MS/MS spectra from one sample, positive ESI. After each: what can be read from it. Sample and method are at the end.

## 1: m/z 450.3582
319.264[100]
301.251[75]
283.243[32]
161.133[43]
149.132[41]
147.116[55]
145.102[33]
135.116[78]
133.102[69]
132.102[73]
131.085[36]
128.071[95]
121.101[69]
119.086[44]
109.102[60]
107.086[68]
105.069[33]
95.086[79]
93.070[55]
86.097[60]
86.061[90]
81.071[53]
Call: Composition C27H48NO4+; not identified further. (p = 1.00). RT = 524 s.
Peaks: 81.071 C6H9+ | 86.061 C4H8NO+ | 86.097 C5H12N+ | 93.070 C7H9+ | 95.086 C7H11+ | 105.069 C8H9+ | 107.086 C8H11+ | 109.102 C8H13+ | 119.086 C9H11+ | 128.071 C6H10NO2+ | 131.085 C10H11+ | 132.102 C6H14NO2+ | 133.102 C10H13+ | 145.102 C11H13+ | 147.116 C11H15+ | 149.132 C11H17+ | 161.133 C12H17+ | 319.264 C21H35O2+ loss of C6H13NO2

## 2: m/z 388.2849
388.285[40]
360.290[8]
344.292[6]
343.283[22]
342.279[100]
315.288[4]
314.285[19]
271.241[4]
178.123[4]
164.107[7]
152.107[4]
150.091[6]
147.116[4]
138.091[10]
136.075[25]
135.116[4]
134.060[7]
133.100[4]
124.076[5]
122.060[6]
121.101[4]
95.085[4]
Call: Likely formula C24H37NO3 ([M+H]+, ion C24H38NO3+). (p = 0.85). RT = 525 s.
Peaks: 95.085 C7H11+ | 122.060 C7H8NO+ | 124.076 C7H10NO+ | 134.060 C8H8NO+ | 136.075 C8H10NO+ | 138.091 C8H12NO+ | 150.091 C9H12NO+ | 152.107 C9H14NO+ | 164.107 C10H14NO+ | 271.241 C20H31+ loss of C4H7NO3 | 314.285 C22H36N+ loss of C2H2O3 | 342.279 C23H36NO+ loss of CH2O2 | 360.290 C23H38NO2+ loss of CO | 388.285 C24H38NO3+ precursor

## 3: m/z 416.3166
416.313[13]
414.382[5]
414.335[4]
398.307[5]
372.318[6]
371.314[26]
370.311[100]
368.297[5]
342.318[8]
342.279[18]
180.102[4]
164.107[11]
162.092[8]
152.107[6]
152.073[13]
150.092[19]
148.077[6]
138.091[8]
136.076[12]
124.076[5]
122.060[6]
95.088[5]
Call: Composition C26H42NO3+; not identified further. (p = 0.98). RT = 527 s.
Peaks: 122.060 C7H8NO+ | 124.076 C7H10NO+ | 136.076 C8H10NO+ | 138.091 C8H12NO+ | 148.077 C9H10NO+ | 150.092 C9H12NO+ | 152.107 C9H14NO+ | 162.092 C10H12NO+ | 164.107 C10H14NO+ | 180.102 C10H14NO2+ | 342.279 C23H36NO+ loss of C3H6O2 | 370.311 C25H40NO+ loss of CH2O2 | 398.307 C26H40NO2+ loss of H2O | 416.313 C26H42NO3+ precursor

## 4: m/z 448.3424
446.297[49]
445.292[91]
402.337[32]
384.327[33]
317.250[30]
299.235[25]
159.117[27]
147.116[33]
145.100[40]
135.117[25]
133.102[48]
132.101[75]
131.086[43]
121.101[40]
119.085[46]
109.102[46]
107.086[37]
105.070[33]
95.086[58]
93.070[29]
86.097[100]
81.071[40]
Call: Composition C27H46NO4+; not identified further. (p = 0.96). RT = 528 s.
Peaks: 81.071 C6H9+ | 86.097 C5H12N+ | 93.070 C7H9+ | 95.086 C7H11+ | 105.070 C8H9+ | 107.086 C8H11+ | 109.102 C8H13+ | 119.085 C9H11+ | 131.086 C10H11+ | 132.101 C6H14NO2+ | 133.102 C10H13+ | 145.100 C11H13+ | 159.117 C12H15+ | 384.327 C26H42NO+ loss of CH2O2 + H2O | 402.337 C26H44NO2+ loss of CH2O2

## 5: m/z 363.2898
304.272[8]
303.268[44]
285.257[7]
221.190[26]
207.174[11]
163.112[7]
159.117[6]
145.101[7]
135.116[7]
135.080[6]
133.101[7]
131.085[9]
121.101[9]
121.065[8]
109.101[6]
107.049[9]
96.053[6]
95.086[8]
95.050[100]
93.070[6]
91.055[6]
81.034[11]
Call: Composition C23H39O3+; not identified further. (p = 0.92). RT = 530 s.
Peaks: 81.034 C5H5O+ | 91.055 C7H7+ | 93.070 C7H9+ | 95.050 C6H7O+ | 95.086 C7H11+ | 107.049 C7H7O+ | 109.101 C8H13+ | 121.065 C8H9O+ | 131.085 C10H11+ | 133.101 C10H13+ | 135.080 C9H11O+ | 145.101 C11H13+ | 159.117 C12H15+ | 163.112 C11H15O+ | 207.174 C14H23O+ loss of C9H16O2 | 221.190 C15H25O+ loss of C8H14O2 | 285.257 C21H33+ loss of C2H6O3 | 303.268 C21H35O+ loss of C2H4O2

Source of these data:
Source given for the study: food metagenome
Mass spectrometer: maXis
Study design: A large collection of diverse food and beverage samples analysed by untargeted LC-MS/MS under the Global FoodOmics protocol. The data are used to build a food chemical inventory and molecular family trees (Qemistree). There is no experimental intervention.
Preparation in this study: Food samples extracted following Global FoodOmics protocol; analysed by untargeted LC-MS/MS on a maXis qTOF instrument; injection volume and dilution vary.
Method: dilution 1x
Material: avocado
Study: GFOP - subsets - Qemistree
Tags: food, global foodomics
